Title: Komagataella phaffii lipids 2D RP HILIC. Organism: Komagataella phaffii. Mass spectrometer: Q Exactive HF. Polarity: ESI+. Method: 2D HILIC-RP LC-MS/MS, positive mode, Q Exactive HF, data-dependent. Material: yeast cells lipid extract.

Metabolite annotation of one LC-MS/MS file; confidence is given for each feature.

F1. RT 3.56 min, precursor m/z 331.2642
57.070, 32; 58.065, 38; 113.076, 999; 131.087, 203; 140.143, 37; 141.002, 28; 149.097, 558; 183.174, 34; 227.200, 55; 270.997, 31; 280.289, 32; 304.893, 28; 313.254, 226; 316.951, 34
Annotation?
Unassigned.

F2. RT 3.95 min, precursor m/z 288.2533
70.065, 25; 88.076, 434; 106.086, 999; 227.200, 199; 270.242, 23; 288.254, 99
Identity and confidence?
Putatively Lauryl diethanolamide (C16H33NO3, [M+H]+): CCCCCCCCCCCC(=O)N(CCO)CCO Chain, branch and double-bond positions are not determined. (Lipids and lipid-like molecules / Fatty Acyls).
Peak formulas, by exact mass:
70.065 = C4H8N+
88.076 = C4H10NO+
106.086 = C4H12NO2+
227.200 = C14H27O2+
270.242 = C16H32NO2+
288.254 = precursor

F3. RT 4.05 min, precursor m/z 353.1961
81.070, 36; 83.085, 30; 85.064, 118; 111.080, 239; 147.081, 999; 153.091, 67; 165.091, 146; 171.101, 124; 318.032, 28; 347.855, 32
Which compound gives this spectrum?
C19H29O6+; most likely C19H28O6 as [M+H]+. No structure assigned.
Peak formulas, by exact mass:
85.064 = C5H9O+
111.080 = C7H11O+
147.081 = C10H11O+
153.091 = C9H13O2+
165.091 = C10H13O2+
171.101 = C9H15O3+

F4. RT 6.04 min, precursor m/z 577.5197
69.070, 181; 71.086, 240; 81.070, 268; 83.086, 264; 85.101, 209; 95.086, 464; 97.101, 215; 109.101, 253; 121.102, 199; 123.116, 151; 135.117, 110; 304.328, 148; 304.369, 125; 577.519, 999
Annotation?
Composition C37H69O4+; not identified further. Class: Glycerolipids.
Peak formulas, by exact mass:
69.070 = C5H9+
71.086 = C5H11+
81.070 = C6H9+
83.086 = C6H11+
85.101 = C6H13+
95.086 = C7H11+
97.101 = C7H13+
109.101 = C8H13+
121.102 = C9H13+
123.116 = C9H15+
135.117 = C10H15+
577.519 = precursor

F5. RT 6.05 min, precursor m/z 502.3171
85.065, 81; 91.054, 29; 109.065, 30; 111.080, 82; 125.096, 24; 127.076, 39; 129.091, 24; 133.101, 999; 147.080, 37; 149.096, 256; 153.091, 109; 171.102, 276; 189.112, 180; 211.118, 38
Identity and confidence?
C29H40O6, [M+NH4]+: CCCc1ccc(C2OC(C(O)CO)C3OC(c4ccc(CCC)cc4)OC(CCC)C3O2)cc1 or an isomer (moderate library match). Belongs to Benzenoids > Benzene and substituted derivatives.
Peak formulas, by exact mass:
85.065 = C5H9O+
91.054 = C7H7+
109.065 = C7H9O+
133.101 = C10H13+
147.080 = C10H11O+
149.096 = C10H13O+
153.091 = C9H13O2+
171.102 = C9H15O3+
189.112 = C9H17O4+

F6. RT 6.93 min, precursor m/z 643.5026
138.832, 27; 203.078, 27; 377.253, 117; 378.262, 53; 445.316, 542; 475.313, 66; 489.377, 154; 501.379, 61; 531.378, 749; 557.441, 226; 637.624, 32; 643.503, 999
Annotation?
Unassigned.

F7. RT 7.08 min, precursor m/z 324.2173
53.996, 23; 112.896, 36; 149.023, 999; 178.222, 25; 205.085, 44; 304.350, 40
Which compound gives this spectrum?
Composition C18H30NO4+; not identified further. Class: Benzene and substituted derivatives.
Peak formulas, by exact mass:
149.023 = C8H5O3+

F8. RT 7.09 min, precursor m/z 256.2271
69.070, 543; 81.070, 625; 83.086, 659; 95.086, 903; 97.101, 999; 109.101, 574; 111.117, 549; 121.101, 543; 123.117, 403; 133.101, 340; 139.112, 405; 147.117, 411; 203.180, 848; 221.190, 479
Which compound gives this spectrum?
Composition C15H30NO2+; not identified further.
Peak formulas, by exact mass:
69.070 = C5H9+
81.070 = C6H9+
83.086 = C6H11+
95.086 = C7H11+
97.101 = C7H13+
109.101 = C8H13+
111.117 = C8H15+
121.101 = C9H13+
123.117 = C9H15+
133.101 = C10H13+
139.112 = C9H15O+
203.180 = C15H23+
221.190 = C15H25O+

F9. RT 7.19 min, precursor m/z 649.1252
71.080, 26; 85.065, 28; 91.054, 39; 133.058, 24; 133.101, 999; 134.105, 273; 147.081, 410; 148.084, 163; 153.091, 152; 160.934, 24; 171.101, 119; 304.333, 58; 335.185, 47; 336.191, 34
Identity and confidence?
Unassigned.

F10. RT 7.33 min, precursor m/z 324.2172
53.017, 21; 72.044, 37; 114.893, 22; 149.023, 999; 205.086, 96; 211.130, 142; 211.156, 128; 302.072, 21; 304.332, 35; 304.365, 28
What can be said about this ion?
Composition C18H30NO4+; not identified further. Class: Benzene and substituted derivatives.
Peak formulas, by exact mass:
149.023 = C8H5O3+

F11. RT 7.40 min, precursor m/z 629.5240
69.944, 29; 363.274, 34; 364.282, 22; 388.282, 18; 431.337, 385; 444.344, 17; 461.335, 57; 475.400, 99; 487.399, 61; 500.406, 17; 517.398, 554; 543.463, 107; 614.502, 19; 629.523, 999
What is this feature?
Unknown.

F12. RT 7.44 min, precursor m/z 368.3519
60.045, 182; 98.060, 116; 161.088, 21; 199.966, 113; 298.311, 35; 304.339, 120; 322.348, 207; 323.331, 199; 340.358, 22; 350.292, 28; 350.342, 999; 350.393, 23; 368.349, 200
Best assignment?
Composition C23H46NO2+; not identified further.
Peak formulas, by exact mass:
60.045 = C2H6NO+
98.060 = C5H8NO+
322.348 = C22H44N+
323.331 = C22H43O+
350.342 = C23H44NO+
368.349 = precursor

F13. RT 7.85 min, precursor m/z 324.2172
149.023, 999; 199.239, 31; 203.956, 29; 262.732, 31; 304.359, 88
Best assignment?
Composition C18H30NO4+; not identified further. Class: Benzene and substituted derivatives.
Peak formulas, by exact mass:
149.023 = C8H5O3+

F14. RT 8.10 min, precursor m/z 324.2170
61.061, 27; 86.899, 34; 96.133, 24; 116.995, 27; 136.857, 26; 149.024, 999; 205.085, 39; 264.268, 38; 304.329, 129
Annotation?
Composition C18H30NO4+; not identified further. Class: Benzene and substituted derivatives.
Peak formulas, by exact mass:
149.024 = C8H5O3+

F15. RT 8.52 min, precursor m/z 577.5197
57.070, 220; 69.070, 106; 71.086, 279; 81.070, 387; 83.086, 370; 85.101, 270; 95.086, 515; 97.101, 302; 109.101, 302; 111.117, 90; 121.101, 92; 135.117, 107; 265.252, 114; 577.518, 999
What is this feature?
Composition C37H69O4+; not identified further. Class: Glycerolipids.
Peak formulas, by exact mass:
57.070 = C4H9+
69.070 = C5H9+
71.086 = C5H11+
81.070 = C6H9+
83.086 = C6H11+
85.101 = C6H13+
95.086 = C7H11+
97.101 = C7H13+
109.101 = C8H13+
111.117 = C8H15+
121.101 = C9H13+
135.117 = C10H15+
265.252 = C18H33O+
577.518 = precursor

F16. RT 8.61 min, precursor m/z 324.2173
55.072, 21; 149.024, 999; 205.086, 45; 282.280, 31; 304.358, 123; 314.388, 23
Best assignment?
Composition C18H30NO4+; not identified further. Class: Benzene and substituted derivatives.
Peak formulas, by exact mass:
149.024 = C8H5O3+

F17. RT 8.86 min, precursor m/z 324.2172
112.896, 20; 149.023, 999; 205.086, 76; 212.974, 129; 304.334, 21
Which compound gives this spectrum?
Composition C18H30NO4+; not identified further. Class: Benzene and substituted derivatives.
Peak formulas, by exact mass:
149.023 = C8H5O3+

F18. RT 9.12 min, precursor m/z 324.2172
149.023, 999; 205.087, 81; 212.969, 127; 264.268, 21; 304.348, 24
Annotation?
Composition C18H30NO4+; not identified further. Class: Benzene and substituted derivatives.
Peak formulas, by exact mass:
149.023 = C8H5O3+

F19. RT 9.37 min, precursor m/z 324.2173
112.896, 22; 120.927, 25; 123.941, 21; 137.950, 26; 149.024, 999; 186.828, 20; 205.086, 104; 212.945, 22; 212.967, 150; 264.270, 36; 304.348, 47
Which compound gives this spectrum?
Composition C18H30NO4+; not identified further. Class: Benzene and substituted derivatives.
Peak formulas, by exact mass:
149.024 = C8H5O3+

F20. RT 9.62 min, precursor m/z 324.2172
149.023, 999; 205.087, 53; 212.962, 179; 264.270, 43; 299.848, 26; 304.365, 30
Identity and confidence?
Composition C18H30NO4+; not identified further. Class: Benzene and substituted derivatives.
Peak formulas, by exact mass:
149.023 = C8H5O3+

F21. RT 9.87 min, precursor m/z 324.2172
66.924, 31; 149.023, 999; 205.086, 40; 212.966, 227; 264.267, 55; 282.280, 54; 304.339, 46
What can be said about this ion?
Composition C18H30NO4+; not identified further. Class: Benzene and substituted derivatives.
Peak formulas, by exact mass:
149.023 = C8H5O3+

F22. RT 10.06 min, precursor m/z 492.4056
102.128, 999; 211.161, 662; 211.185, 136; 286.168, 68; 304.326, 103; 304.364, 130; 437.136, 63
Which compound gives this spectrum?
Not annotated.

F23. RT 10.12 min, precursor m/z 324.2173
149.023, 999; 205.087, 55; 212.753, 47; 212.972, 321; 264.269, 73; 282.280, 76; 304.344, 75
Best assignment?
Composition C18H30NO4+; not identified further. Class: Benzene and substituted derivatives.
Peak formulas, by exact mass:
149.023 = C8H5O3+

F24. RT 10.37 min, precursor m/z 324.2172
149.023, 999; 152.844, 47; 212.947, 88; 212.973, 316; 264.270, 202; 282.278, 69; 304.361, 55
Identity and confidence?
Composition C18H30NO4+; not identified further. Class: Benzene and substituted derivatives.
Peak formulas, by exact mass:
149.023 = C8H5O3+

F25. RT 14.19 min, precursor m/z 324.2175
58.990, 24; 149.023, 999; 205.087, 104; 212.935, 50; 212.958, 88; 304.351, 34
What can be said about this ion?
Composition C18H30NO4+; not identified further. Class: Benzene and substituted derivatives.
Chance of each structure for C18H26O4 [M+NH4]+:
Dipentyl phthalate, CCCCCOC(=O)c1ccccc1C(=O)OCCCCC: 0.11
other: 0.89
Peak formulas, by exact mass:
149.023 = C8H5O3+

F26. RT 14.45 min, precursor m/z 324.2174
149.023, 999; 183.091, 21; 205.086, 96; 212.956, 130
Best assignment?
Composition C18H30NO4+; not identified further. Class: Benzene and substituted derivatives.
Peak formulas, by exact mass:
149.023 = C8H5O3+

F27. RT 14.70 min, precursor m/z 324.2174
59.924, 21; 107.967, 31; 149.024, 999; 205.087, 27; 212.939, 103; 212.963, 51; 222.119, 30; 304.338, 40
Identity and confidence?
Composition C18H30NO4+; not identified further. Class: Benzene and substituted derivatives.
Peak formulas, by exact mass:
149.024 = C8H5O3+

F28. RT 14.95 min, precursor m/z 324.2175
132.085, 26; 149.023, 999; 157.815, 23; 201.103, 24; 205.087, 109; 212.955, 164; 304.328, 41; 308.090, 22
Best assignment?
Composition C18H30NO4+; not identified further. Class: Benzene and substituted derivatives.
Peak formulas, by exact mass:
149.023 = C8H5O3+
